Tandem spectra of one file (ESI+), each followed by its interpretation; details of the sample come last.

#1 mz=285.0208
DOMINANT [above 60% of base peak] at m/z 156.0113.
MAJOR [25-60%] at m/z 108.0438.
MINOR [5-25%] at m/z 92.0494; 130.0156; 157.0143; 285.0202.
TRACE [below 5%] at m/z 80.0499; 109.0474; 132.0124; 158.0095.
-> [M+H]+ of C10H9ClN4O2S: Sulfachloropyridazine, Nc1ccc(S(=O)(=O)Nc2ccc(Cl)nn2)cc1. Retention 151 s.
Ranked candidates for C10H9ClN4O2S [M+H]+: Sulfachloropyridazine, Nc1ccc(S(=O)(=O)Nc2ccc(Cl)nn2)cc1: 0.91; Sulfaclozine, Nc1ccc(S(=O)(=O)Nc2cncc(Cl)n2)cc1: 0.04; none of these: 0.05

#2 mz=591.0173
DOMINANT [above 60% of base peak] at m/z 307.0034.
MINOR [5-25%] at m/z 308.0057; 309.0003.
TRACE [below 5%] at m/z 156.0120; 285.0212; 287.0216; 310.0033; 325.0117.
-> Composition C20H18Cl2N8NaO4S2+; not identified further. Retention 151 s.

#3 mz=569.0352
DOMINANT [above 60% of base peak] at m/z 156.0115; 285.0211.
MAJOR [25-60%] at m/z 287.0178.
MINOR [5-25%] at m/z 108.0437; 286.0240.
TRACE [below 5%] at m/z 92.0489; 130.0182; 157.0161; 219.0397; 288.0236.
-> Composition C20H19Cl2N8O4S2+; not identified further. Retention 151 s.

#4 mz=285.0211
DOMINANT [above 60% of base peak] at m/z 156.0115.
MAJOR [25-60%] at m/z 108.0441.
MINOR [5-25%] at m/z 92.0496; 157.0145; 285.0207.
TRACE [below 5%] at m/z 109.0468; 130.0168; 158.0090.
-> [M+H]+ of C10H9ClN4O2S: Sulfachloropyridazine, Nc1ccc(S(=O)(=O)Nc2ccc(Cl)nn2)cc1. Retention 152 s.
Ranked candidates for C10H9ClN4O2S [M+H]+: Sulfachloropyridazine, Nc1ccc(S(=O)(=O)Nc2ccc(Cl)nn2)cc1: 0.91; Sulfaclozine, Nc1ccc(S(=O)(=O)Nc2cncc(Cl)n2)cc1: 0.04; none of these: 0.05

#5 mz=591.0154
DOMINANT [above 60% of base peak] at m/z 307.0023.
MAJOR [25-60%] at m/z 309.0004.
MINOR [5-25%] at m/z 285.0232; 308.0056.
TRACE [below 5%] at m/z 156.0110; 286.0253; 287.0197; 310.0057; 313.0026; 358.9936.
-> Composition C20H18Cl2N8NaO4S2+; not identified further. Retention 152 s.

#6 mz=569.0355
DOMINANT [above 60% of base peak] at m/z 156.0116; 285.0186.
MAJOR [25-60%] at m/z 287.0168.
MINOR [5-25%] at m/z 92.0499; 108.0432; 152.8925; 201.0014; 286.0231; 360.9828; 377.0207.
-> Composition C20H19Cl2N8O4S2+; not identified further. Likely class: Benzene and substituted derivatives. Retention 152 s.

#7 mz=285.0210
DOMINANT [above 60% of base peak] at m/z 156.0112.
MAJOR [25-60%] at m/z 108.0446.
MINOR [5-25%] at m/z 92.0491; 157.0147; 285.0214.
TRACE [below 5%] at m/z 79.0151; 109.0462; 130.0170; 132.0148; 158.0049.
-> Composition C10H10ClN4O2S+; not identified further. Retention 152 s.

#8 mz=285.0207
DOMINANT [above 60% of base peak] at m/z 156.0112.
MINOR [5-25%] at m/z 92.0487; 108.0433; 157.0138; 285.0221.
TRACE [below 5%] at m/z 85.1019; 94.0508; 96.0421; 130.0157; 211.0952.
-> [M+H]+ of C10H9ClN4O2S: Sulfachloropyridazine, Nc1ccc(S(=O)(=O)Nc2ccc(Cl)nn2)cc1. Retention 153 s.
Ranked candidates for C10H9ClN4O2S [M+H]+: Sulfachloropyridazine, Nc1ccc(S(=O)(=O)Nc2ccc(Cl)nn2)cc1: 0.91; Sulfaclozine, Nc1ccc(S(=O)(=O)Nc2cncc(Cl)n2)cc1: 0.04; none of these: 0.05

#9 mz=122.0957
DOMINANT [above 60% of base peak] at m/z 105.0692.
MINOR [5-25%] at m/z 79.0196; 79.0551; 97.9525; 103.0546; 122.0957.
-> Composition C8H12N+; not identified further. Retention 170 s.

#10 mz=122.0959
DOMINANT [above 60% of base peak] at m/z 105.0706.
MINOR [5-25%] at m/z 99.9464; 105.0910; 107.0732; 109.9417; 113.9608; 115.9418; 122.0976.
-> Composition C8H12N+; not identified further. Likely class: Benzene and substituted derivatives. Retention 244 s.

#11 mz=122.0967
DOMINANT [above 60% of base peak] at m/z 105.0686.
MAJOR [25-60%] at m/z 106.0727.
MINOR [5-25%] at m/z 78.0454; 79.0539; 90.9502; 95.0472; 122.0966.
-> Composition C8H12N+; not identified further. Retention 245 s.

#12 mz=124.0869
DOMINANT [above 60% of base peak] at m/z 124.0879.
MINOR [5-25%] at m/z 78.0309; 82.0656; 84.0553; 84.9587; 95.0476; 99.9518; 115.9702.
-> C6H10N3+; most likely C6H9N3 as [M+H]+. No structure assigned. Retention 332 s.
Ranked candidates for C6H9N3 [M+H]+: 2-amino-4,6-dimethylpyrimidine, Cc1cc(C)nc(N)n1: 0.25; 5-propyl-1,2,4-triazacyclohexa-2,3,5-triene, CCCC1=CNN=C=N1: 0.05; 5-prop-2-ynyl-4,5-dihydro-1H-imidazol-2-amine, C#CCC1CN=C(N)N1: 0.04; none of these: 0.66

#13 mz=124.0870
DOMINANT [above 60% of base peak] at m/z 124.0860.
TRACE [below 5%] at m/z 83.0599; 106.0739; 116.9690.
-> Composition C6H10N3+; not identified further. Retention 486 s.

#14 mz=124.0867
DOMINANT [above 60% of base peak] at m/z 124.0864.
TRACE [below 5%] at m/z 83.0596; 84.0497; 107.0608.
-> Composition C6H10N3+; not identified further. Retention 531 s.

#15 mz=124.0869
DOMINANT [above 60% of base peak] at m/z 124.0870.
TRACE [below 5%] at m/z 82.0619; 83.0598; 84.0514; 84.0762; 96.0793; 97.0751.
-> Composition C6H10N3+; not identified further. Retention 535 s.

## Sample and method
Instrument: maXis
Method: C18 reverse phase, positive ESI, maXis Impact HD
Run type: blank
Dataset: HMP cultures full set
Tags: bacteria, cultures, gut
